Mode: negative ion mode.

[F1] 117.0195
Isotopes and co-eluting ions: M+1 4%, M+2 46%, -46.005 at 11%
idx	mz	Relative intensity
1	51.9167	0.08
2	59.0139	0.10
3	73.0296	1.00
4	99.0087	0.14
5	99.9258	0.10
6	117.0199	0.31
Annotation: Composition C4H5O4-; not identified further. RT = 8.6 min Collision energy 77.
Assigned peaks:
  59.0139 = C2H3O2- (loss of C2H2O2)
  73.0296 = C3H5O2- (loss of CO2)
  99.0087 = C4H3O3- (loss of H2O)
  117.0199 = C4H5O4- (precursor)

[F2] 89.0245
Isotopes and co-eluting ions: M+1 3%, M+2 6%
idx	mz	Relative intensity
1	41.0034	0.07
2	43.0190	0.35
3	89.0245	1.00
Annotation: Composition C3H5O3-; not identified further. RT = 8.6 min Collision energy 77.
Assigned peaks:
  41.0034 = C2HO- (loss of CH4O2)
  43.0190 = C2H3O- (loss of CH2O2)
  89.0245 = C3H5O3- (precursor)

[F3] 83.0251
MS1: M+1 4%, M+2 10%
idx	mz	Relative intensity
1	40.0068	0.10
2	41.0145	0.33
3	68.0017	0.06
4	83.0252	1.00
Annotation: Ion C3H3N2O-, likely [M-H]- of C3H4N2O; structure open. RT = 8.6 min Collision energy 77.
Possible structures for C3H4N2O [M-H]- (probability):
  N-cyanoacetamide, CC(=O)NC#N (0.43)
  other (0.57)
Assigned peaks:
  68.0017 = C2N2O-•
  83.0252 = C3H3N2O- (precursor)

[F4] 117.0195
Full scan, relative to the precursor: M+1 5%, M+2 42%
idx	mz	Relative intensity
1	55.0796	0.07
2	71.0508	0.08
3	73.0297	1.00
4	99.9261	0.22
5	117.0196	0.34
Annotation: Ion C4H5O4-, likely [M-H]- of C4H6O4; structure open. RT = 8.6 min Collision energy 77.
Possible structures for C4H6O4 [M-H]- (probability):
  Succinic acid, O=C(O)CCC(=O)O (0.22)
  Methylmalonic acid, CC(C(=O)O)C(=O)O (0.03)
  other (0.75)
Assigned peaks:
  73.0297 = C3H5O2- (loss of CO2)
  117.0196 = C4H5O4- (precursor)

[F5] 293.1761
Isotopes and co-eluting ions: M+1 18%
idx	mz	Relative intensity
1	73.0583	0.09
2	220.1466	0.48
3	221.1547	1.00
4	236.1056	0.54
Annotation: Ion C17H25O4-, likely [M-H]- of C17H26O4; structure open. RT = 8.7 min Collision energy 77.
Possible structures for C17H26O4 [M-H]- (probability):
  CC(C)(C)C1=CC(O)(CCC(=O)O)C=C(C(C)(C)C)C1=O (0.36)
  CCOC(=O)C1=CC(O)(C(C)(C)C)C(=O)C(C(C)(C)C)=C1 (0.04)
  (3,5-ditert-butyl-4-hydroxyphenyl) 3-hydroxypropanoate, CC(C)(C)c1cc(OC(=O)CCO)cc(C(C)(C)C)c1O (0.04)
  other (0.56)
Assigned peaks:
  220.1466 = C14H20O2-•
  221.1547 = C14H21O2- (loss of C3H4O2)
  236.1056 = C13H16O4-•

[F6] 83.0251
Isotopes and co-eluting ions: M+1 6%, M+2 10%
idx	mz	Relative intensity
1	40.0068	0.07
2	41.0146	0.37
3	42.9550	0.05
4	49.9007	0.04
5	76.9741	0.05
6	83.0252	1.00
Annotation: Composition C3H3N2O-; not identified further. RT = 8.7 min Collision energy 77.

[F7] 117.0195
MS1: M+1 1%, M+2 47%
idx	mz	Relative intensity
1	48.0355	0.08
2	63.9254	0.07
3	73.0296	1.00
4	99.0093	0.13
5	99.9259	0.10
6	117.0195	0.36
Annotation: Ion C4H5O4-, likely [M-H]- of C4H6O4; structure open. RT = 8.7 min Collision energy 77.
Possible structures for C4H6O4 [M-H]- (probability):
  Succinic acid, O=C(O)CCC(=O)O (0.37)
  other (0.63)
Assigned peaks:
  73.0296 = C3H5O2- (loss of CO2)
  99.0093 = C4H3O3- (loss of H2O)
  117.0195 = C4H5O4- (precursor)

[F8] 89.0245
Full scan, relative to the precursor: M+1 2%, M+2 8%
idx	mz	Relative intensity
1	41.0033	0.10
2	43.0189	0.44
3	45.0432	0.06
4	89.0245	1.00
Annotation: Composition C3H5O3-; not identified further. RT = 8.7 min Collision energy 77.
Assigned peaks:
  41.0033 = C2HO- (loss of CH4O2)
  43.0189 = C2H3O- (loss of CH2O2)
  89.0245 = C3H5O3- (precursor)

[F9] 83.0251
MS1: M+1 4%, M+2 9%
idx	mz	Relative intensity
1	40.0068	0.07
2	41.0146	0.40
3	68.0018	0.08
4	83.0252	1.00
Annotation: Ion C3H3N2O-, likely [M-H]- of C3H4N2O; structure open. RT = 8.8 min Collision energy 77.
Possible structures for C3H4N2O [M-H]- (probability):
  N-cyanoacetamide, CC(=O)NC#N (0.43)
  other (0.57)
Assigned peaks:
  68.0018 = C2N2O-•
  83.0252 = C3H3N2O- (precursor)

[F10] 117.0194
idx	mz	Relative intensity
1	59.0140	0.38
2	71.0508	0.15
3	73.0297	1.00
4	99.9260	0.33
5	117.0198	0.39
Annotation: Composition C4H5O4-; not identified further. RT = 8.8 min Collision energy 77.
Assigned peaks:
  59.0140 = C2H3O2- (loss of C2H2O2)
  73.0297 = C3H5O2- (loss of CO2)
  117.0198 = C4H5O4- (precursor)

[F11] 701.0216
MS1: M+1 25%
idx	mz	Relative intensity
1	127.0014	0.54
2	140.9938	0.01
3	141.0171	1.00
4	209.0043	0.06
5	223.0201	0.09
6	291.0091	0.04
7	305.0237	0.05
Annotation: No annotation. RT = 8.9 min Collision energy 77.

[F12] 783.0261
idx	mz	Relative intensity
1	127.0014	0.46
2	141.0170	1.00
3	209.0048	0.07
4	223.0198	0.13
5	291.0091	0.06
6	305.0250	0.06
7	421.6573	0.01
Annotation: Unknown. RT = 8.9 min Collision energy 77.

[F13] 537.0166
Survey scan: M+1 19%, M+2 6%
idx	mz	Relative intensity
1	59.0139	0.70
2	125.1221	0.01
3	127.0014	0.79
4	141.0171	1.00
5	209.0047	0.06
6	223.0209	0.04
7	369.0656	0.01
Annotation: No confident match or formula. RT = 9.0 min Collision energy 77.

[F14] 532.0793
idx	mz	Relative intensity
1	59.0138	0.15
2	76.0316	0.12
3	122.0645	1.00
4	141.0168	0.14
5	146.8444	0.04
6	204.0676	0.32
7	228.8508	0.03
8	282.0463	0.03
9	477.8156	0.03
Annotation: No annotation. RT = 9.1 min Collision energy 77.

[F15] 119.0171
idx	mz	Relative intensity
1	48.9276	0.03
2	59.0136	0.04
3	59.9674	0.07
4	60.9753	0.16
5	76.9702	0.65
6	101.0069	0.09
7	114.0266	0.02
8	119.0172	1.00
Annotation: Tentative composition C4H7O2S-. RT = 9.2 min Collision energy 77.
Assigned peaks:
  59.0136 = C2H3O2- (loss of C2H4S)
  60.9753 = CHOS- (loss of C3H6O)
  76.9702 = CHO2S- (loss of C3H6)
  101.0069 = C4H5OS- (loss of H2O)
  119.0172 = C4H7O2S- (precursor)

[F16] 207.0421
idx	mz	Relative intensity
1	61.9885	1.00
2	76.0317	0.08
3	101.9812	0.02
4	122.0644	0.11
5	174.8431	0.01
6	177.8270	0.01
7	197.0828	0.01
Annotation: No annotation. RT = 9.2 min Collision energy 77.

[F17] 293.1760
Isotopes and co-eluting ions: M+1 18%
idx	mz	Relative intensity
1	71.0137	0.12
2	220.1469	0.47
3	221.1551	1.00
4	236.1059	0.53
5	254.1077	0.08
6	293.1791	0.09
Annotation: The ion is best explained as C17H25O4-. RT = 9.2 min Collision energy 77.
Assigned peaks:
  71.0137 = C3H3O2-
  220.1469 = C14H20O2-•
  221.1551 = C14H21O2- (loss of C3H4O2)
  236.1059 = C13H16O4-•
  293.1791 = C17H25O4- (precursor)

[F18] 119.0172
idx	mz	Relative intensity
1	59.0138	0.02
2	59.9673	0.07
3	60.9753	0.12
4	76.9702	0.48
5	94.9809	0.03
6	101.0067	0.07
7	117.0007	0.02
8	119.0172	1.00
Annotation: Tentative composition C4H7O2S-. RT = 9.3 min Collision energy 77.
Assigned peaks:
  60.9753 = CHOS- (loss of C3H6O)
  76.9702 = CHO2S- (loss of C3H6)
  101.0067 = C4H5OS- (loss of H2O)
  119.0172 = C4H7O2S- (precursor)

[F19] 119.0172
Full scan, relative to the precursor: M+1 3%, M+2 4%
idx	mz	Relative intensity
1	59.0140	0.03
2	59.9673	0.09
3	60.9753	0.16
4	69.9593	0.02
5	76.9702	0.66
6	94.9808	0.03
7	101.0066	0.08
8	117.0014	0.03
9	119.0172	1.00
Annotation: Tentative composition C4H7O2S-. RT = 9.3 min Collision energy 77.
Assigned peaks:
  59.0140 = C2H3O2- (loss of C2H4S)
  60.9753 = CHOS- (loss of C3H6O)
  76.9702 = CHO2S- (loss of C3H6)
  101.0066 = C4H5OS- (loss of H2O)
  119.0172 = C4H7O2S- (precursor)

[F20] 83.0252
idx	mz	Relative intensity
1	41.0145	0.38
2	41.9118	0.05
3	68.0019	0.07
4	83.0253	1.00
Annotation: Ion C3H3N2O-, likely [M-H]- of C3H4N2O; structure open. RT = 9.3 min Collision energy 77.
Possible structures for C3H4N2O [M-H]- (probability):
  N-cyanoacetamide, CC(=O)NC#N (0.29)
  other (0.71)
Assigned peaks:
  68.0019 = C2N2O-•
  83.0253 = C3H3N2O- (precursor)

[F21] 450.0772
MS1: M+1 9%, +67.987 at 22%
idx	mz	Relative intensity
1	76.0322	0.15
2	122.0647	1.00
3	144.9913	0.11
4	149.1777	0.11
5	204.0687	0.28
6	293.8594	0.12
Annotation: No confident match or formula. RT = 9.4 min Collision energy 77.

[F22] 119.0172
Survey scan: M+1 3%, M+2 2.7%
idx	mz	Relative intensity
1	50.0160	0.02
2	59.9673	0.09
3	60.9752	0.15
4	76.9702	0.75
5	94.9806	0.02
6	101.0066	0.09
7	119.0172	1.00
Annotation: Tentative composition C4H7O2S-. RT = 9.4 min Collision energy 77.
Assigned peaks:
  60.9752 = CHOS- (loss of C3H6O)
  76.9702 = CHO2S- (loss of C3H6)
  101.0066 = C4H5OS- (loss of H2O)
  119.0172 = C4H7O2S- (precursor)

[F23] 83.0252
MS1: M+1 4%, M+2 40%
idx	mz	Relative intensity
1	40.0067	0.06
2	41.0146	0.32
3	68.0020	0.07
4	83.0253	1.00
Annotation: Ion C3H3N2O-, likely [M-H]- of C3H4N2O; structure open. RT = 9.4 min Collision energy 77.
Possible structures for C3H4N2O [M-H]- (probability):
  N-cyanoacetamide, CC(=O)NC#N (0.43)
  other (0.57)
Assigned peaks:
  68.0020 = C2N2O-•
  83.0253 = C3H3N2O- (precursor)

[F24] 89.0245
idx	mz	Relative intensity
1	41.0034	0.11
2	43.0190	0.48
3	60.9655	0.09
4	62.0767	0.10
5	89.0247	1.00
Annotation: Composition C3H5O3-; not identified further. RT = 9.4 min Collision energy 77.
Assigned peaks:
  41.0034 = C2HO- (loss of CH4O2)
  43.0190 = C2H3O- (loss of CH2O2)
  89.0247 = C3H5O3- (precursor)

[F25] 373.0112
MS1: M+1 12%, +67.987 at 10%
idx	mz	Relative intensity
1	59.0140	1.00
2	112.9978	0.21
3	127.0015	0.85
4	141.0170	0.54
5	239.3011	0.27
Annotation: Unassigned. RT = 9.4 min Collision energy 77.

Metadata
Species: Escherichia coli
Acquired on: Thermo Orbitrap Exploris 240
Material: bacterial cell pellet
Time: 2 h
Treatment: untreated growth control
Strain: clinical isolate
Sample: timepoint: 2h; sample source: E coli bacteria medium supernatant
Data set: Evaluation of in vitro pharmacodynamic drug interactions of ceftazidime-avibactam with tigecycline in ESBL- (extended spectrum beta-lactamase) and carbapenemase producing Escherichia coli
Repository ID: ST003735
